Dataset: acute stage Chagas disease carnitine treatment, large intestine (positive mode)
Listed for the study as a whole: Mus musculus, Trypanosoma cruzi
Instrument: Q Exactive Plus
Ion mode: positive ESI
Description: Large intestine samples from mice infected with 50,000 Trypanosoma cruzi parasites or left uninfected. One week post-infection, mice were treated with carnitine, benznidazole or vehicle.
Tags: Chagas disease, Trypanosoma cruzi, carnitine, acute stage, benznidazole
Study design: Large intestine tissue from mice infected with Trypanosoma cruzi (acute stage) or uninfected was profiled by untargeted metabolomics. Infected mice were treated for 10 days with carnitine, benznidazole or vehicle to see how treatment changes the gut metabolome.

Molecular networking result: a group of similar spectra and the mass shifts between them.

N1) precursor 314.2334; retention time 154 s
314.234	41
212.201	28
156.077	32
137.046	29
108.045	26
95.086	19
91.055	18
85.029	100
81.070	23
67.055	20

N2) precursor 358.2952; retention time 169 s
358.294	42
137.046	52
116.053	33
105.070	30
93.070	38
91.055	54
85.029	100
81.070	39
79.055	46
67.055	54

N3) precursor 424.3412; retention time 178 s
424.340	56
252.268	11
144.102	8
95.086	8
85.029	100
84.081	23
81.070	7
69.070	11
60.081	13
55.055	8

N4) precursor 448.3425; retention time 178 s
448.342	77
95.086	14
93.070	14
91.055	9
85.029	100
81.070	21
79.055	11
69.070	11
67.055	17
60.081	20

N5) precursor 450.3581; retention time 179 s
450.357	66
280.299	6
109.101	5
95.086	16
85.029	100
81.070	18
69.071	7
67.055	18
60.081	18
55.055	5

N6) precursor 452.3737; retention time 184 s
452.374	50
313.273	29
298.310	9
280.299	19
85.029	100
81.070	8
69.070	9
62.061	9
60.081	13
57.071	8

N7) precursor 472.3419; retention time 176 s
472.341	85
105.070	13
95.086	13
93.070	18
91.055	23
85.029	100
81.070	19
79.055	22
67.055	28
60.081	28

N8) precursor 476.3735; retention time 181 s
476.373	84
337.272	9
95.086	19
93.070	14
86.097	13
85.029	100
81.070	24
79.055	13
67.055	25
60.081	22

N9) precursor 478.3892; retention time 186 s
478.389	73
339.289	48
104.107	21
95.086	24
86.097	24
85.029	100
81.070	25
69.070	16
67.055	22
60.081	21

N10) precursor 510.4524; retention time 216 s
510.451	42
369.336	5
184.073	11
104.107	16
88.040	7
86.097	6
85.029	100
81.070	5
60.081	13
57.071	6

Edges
N6 = N3 +C2H4 (28.032)
N9 = N6 +C2H2 (26.015)
N9 = N8 +H2 (2.016)
N10 = N9 +C2H8 (32.063)
N8 = N5 +C2H2 (26.015)
N8 = N4 +C2H4 (28.031)
N7 = N4 +C2 (23.999)
N4 = N1 +C10H14 (134.109)
N7 = N2 +C9H6 (114.047)

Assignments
N6: Fragments are those of a acylcarnitine. Mass fits CAR 20:2, C27H49NO4, as [M+H]+. Double-bond position and branching are not determined.
N3: Level 3: C25H45NO4 | [M+H]+ | CAR 18:2 or isomer. (acylcarnitine)
N9: Composition C29H52NO4+; not identified further. Likely class: Fatty Acyls.
N8: Composition C29H50NO4+; not identified further. Likely class: Fatty Acyls.
N10: Composition C31H60NO4+; not identified further. Likely class: Fatty Acyls.
N5: Lipid: CAR 20:3 (C27H47NO4, [M+H]+). The chain is known only by its carbons and double bonds.
N4: [M+H]+ of CAR 20:4, C27H45NO4; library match, given at the level the spectrum supports. Double-bond position and branching are not determined. Belongs to acylcarnitine.
N7: Composition C29H46NO4+; not identified further. Likely class: Fatty Acyls.
N1: Lipid: CAR 10:1 (C17H31NO4, [M+H]+).
N2: Fragments: 91.055 C7H7+, 85.029 C4H5O2+, 79.055 C6H7+, 67.055 C5H7+. Lipid: CAR 13:0 (C20H39NO4, [M+H]+).
